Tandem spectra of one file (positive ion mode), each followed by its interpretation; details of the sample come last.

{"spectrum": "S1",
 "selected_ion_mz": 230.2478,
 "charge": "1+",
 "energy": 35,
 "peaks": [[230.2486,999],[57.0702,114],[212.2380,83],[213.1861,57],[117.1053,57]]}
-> Ion formula C14H32NO+; adduct and structure open. Estimated probability 0.98. RT 1.7 min.
Peak formulas, by exact mass: 57.0702 C4H9+ | 212.2380 C14H30N+ | 230.2486 C14H32NO+ (precursor)
Structure candidates for C14H31NO [M+H]+, most likely first: 12-(dimethylamino)dodecan-6-ol, CCCCCC(O)CCCCCCN(C)C, p=0.15 | something else, p=0.85

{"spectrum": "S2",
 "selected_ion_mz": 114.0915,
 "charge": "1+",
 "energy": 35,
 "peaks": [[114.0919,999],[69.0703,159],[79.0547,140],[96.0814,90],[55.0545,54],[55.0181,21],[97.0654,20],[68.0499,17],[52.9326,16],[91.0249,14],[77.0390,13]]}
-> Ion formula C6H12NO+; adduct and structure open. Estimated probability 1.00. RT 1.7 min.
Peak formulas, by exact mass: 55.0181 C3H3O+ | 55.0545 C4H7+ | 68.0499 C4H6N+ | 69.0703 C5H9+ | 79.0547 C6H7+ | 96.0814 C6H10N+ | 97.0654 C6H9O+ | 114.0919 C6H12NO+ (precursor)

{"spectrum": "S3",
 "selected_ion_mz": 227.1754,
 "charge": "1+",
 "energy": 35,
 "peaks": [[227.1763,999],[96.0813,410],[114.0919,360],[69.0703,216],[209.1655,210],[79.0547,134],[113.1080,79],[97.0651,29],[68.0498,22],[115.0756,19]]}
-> Ion formula C12H23N2O2+; adduct and structure open. Estimated probability 0.99. RT 1.7 min.
Peak formulas, by exact mass: 68.0498 C4H6N+ | 69.0703 C5H9+ | 79.0547 C6H7+ | 96.0813 C6H10N+ | 97.0651 C6H9O+ | 113.1080 C6H13N2+ | 114.0919 C6H12NO+ | 115.0756 C6H11O2+ | 209.1655 C12H21N2O+ | 227.1763 C12H23N2O2+ (precursor)

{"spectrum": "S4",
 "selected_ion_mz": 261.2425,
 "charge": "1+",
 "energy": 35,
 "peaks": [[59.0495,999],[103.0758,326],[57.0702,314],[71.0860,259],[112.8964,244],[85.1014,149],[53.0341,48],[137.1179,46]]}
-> Likely formula C15H32O3 ([M+H]+, ion C15H33O3+). Class: Organooxygen compounds. Estimated probability 0.97. RT 1.7 min.
Peak formulas, by exact mass: 57.0702 C4H9+ | 59.0495 C3H7O+ | 71.0860 C5H11+ | 85.1014 C6H13+ | 103.0758 C5H11O2+
Structure candidates for C15H32O3 [M+H]+, most likely first: 1-[2-(2-methoxyethoxy)ethoxy]decane, CCCCCCCCCCOCCOCCOC, p=0.45 | something else, p=0.55

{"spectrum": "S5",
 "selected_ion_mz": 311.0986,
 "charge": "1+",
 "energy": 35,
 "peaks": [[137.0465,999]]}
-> Likely formula C12H14N4O6 ([M+H]+, ion C12H15N4O6+). Class: Purine nucleosides. Estimated probability 1.00. RT 1.7 min.
Peak formulas, by exact mass: 137.0465 C5H5N4O+
Structure candidates for C12H14N4O6 [M+H]+, most likely first: CC(=O)OCC1OC(n2cnc3c(=O)[nH]cnc32)C(O)C1O, p=0.28 | something else, p=0.72

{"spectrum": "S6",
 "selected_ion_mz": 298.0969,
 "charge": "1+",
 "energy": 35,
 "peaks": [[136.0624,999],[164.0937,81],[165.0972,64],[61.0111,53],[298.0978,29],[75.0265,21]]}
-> Putatively 5'-methylthioadenosine (C11H15N5O3S, [M+H]+): CSCC1OC(n2cnc3c(N)ncnc32)C(O)C1O Regioisomers cannot be ruled out by MS2. Class: Nucleosides, nucleotides, and analogues / 5-deoxyribonucleosides. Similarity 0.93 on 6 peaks. RT 1.7 min.
Peak formulas, by exact mass: 61.0111 C2H5S+ | 75.0265 C3H7S+ | 136.0624 C5H6N5+ protonated adenine | 298.0978 C11H16N5O3S+ (precursor)

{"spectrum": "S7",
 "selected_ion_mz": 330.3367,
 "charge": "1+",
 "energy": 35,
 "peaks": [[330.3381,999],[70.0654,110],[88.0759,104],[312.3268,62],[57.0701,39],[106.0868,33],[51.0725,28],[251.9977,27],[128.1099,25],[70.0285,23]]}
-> Ion formula C20H44NO2+; adduct and structure open. Estimated probability 1.00. RT 1.7 min.
Peak formulas, by exact mass: 57.0701 C4H9+ | 312.3268 C20H42NO+ | 330.3381 C20H44NO2+ (precursor)

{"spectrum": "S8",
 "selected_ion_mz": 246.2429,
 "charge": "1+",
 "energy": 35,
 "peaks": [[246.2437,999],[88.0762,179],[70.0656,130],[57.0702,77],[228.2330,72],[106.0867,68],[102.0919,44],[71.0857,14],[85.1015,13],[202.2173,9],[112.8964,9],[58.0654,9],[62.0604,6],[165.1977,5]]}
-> Ion formula C14H32NO2+; adduct and structure open. Estimated probability 1.00. RT 1.7 min.
Peak formulas, by exact mass: 57.0702 C4H9+ | 71.0857 C5H11+ | 85.1015 C6H13+ | 202.2173 C12H28NO+ | 228.2330 C14H30NO+ | 246.2437 C14H32NO2+ (precursor)

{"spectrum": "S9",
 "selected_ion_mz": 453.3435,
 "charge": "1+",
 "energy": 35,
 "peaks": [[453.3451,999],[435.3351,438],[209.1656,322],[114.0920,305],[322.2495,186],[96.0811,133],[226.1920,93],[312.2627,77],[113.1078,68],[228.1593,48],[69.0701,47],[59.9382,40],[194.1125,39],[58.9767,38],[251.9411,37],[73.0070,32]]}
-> Ion formula C24H45N4O4+; adduct and structure open. Class: Lactams. Estimated probability 0.99. RT 1.7 min.
Peak formulas, by exact mass: 69.0701 C5H9+ | 96.0811 C6H10N+ | 113.1078 C6H13N2+ | 114.0920 C6H12NO+ | 209.1656 C12H21N2O+ | 226.1920 C12H24N3O+ | 322.2495 C18H32N3O2+ | 435.3351 C24H43N4O3+ | 453.3451 C24H45N4O4+ (precursor)

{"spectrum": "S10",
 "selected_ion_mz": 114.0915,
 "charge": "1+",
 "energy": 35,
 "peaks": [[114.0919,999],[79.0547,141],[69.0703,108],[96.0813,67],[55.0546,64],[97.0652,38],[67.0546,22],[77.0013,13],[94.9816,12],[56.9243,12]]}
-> Ion formula C6H12NO+; adduct and structure open. Estimated probability 1.00. Co-elutes with S9, which gives this ion as a fragment: possibly formed in the source. RT 1.8 min.
Peak formulas, by exact mass: 55.0546 C4H7+ | 67.0546 C5H7+ | 69.0703 C5H9+ | 79.0547 C6H7+ | 96.0813 C6H10N+ | 97.0652 C6H9O+ | 114.0919 C6H12NO+ (precursor)

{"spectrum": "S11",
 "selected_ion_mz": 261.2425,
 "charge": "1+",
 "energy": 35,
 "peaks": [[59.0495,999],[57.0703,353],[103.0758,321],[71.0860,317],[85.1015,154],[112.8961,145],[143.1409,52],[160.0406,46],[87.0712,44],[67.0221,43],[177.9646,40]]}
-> Likely formula C15H32O3 ([M+H]+, ion C15H33O3+). Class: Organooxygen compounds. Estimated probability 0.97. RT 1.8 min.
Peak formulas, by exact mass: 57.0703 C4H9+ | 59.0495 C3H7O+ | 71.0860 C5H11+ | 85.1015 C6H13+ | 103.0758 C5H11O2+
Structure candidates for C15H32O3 [M+H]+, most likely first: 1-[2-(2-methoxyethoxy)ethoxy]decane, CCCCCCCCCCOCCOCCOC, p=0.45 | something else, p=0.55

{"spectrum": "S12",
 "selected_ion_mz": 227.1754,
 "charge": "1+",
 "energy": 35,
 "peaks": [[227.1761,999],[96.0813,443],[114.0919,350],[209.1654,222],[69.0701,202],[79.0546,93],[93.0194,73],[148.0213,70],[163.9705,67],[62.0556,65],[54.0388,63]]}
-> Ion formula C12H23N2O2+; adduct and structure open. Estimated probability 0.99. RT 1.8 min.
Peak formulas, by exact mass: 69.0701 C5H9+ | 79.0546 C6H7+ | 96.0813 C6H10N+ | 114.0919 C6H12NO+ | 209.1654 C12H21N2O+ | 227.1761 C12H23N2O2+ (precursor)

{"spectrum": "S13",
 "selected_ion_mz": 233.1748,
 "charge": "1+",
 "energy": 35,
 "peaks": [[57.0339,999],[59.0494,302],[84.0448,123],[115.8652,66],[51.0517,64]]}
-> Ion formula C12H25O4+; adduct and structure open. Estimated probability 0.96. RT 1.8 min.
Peak formulas, by exact mass: 57.0339 C3H5O+ | 59.0494 C3H7O+
Structure candidates, most likely first: CC=COC(C)COCC(C)OCC(C)O as [M+H]+ (in silico), p=0.07 | Tetrapropylene glycol, CC(O)COC(C)COC(C)COC(C)CO as [M+H-H2O]+, p=0.05 | CC=COCC(C)OCC(C)OCC(C)O as [M+H]+, p=0.04 | something else, p=0.84

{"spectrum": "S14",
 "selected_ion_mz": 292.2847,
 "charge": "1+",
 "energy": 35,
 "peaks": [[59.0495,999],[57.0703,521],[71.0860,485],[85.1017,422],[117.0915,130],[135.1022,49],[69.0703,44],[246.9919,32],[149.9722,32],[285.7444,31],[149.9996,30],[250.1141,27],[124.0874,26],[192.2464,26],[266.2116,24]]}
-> Likely formula C16H34O3 ([M+NH4]+, ion C16H38NO3+). Estimated probability 0.95. RT 1.8 min.
Peak formulas, by exact mass: 57.0703 C4H9+ | 59.0495 C3H7O+ | 69.0703 C5H9+ | 71.0860 C5H11+ | 85.1017 C6H13+ | 117.0915 C6H13O2+ | 135.1022 C6H15O3+

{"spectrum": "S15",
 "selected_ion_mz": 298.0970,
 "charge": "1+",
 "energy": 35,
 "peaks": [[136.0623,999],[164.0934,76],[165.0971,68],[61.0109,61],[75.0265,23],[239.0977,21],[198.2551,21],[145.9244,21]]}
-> C11H15N5O3S, seen as [M+H]+; assigned to 5'-methylthioadenosine, CSCC1OC(n2cnc3c(N)ncnc32)C(O)C1O. Class: 5'-deoxyribonucleosides. Estimated probability 0.93. RT 1.8 min.
Peak formulas, by exact mass: 61.0109 C2H5S+ | 136.0623 C5H6N5+ protonated adenine | 164.0934 C7H10N5+
Structure candidates for C11H15N5O3S [M+H]+, most likely first: 5'-methylthioadenosine, CSCC1OC(n2cnc3c(N)ncnc32)C(O)C1O, p=0.93 | something else, p=0.07

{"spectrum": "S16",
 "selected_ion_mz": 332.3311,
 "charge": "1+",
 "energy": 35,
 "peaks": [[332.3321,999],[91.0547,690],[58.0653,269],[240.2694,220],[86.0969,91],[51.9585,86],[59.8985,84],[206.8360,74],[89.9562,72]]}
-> Benzyl-dimethyl-tetradecylammonium, CCCCCCCCCCCCCC[N+](C)(C)Cc1ccccc1 or a close isomer (C23H42N, [M]+). Class: Benzene and substituted derivatives. Estimated probability 0.93. RT 1.8 min.
Peak formulas, by exact mass: 58.0653 C3H8N+ | 86.0969 C5H12N+ | 91.0547 C7H7+ | 240.2694 C16H34N+ | 332.3321 C23H42N+ (precursor)
Structure candidates for C23H42N [M]+, most likely first: Benzyl-dimethyl-tetradecylammonium, CCCCCCCCCCCCCC[N+](C)(C)Cc1ccccc1, p=0.93 | something else, p=0.07

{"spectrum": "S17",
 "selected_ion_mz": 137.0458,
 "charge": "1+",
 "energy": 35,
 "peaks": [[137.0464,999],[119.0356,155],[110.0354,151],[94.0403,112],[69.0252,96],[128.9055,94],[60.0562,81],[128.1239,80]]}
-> Ion formula C5H5N4O+; adduct and structure open. Estimated probability 1.00. RT 1.8 min.
Peak formulas, by exact mass: 94.0403 C4H4N3+ | 110.0354 C4H4N3O+ | 119.0356 C5H3N4+ | 137.0464 C5H5N4O+ (precursor)

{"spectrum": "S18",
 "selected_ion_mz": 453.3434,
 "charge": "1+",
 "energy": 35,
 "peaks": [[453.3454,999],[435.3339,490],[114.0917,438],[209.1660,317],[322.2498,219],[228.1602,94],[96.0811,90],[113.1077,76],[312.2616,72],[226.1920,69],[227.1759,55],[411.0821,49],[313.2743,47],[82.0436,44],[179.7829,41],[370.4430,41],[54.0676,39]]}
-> Ion formula C24H45N4O4+; adduct and structure open. Estimated probability 0.99. RT 1.8 min.
Peak formulas, by exact mass: 96.0811 C6H10N+ | 113.1077 C6H13N2+ | 114.0917 C6H12NO+ | 209.1660 C12H21N2O+ | 226.1920 C12H24N3O+ | 227.1759 C12H23N2O2+ | 228.1602 C12H22NO3+ | 313.2743 C19H37O3+ | 322.2498 C18H32N3O2+ | 435.3339 C24H43N4O3+ | 453.3454 C24H45N4O4+ (precursor)

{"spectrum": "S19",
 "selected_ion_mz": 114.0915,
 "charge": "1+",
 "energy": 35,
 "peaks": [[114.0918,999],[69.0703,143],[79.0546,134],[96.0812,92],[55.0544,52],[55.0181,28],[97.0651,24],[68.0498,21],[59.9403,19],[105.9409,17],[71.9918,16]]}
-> Ion formula C6H12NO+; adduct and structure open. Estimated probability 1.00. RT 1.9 min.
Peak formulas, by exact mass: 55.0181 C3H3O+ | 55.0544 C4H7+ | 68.0498 C4H6N+ | 69.0703 C5H9+ | 79.0546 C6H7+ | 96.0812 C6H10N+ | 97.0651 C6H9O+ | 114.0918 C6H12NO+ (precursor)

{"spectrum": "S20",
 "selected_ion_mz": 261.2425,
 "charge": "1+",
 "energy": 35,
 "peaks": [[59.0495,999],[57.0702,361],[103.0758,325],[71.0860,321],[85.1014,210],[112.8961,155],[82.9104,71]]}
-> Likely formula C15H32O3 ([M+H]+, ion C15H33O3+). Class: Organooxygen compounds. Estimated probability 0.97. RT 1.9 min.
Peak formulas, by exact mass: 57.0702 C4H9+ | 59.0495 C3H7O+ | 71.0860 C5H11+ | 85.1014 C6H13+ | 103.0758 C5H11O2+
Structure candidates for C15H32O3 [M+H]+, most likely first: 1-[2-(2-methoxyethoxy)ethoxy]decane, CCCCCCCCCCOCCOCCOC, p=0.45 | something else, p=0.55

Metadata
Organism: Vibrio cholerae
Acquired on: Thermo Fusion Orbitrap
Sample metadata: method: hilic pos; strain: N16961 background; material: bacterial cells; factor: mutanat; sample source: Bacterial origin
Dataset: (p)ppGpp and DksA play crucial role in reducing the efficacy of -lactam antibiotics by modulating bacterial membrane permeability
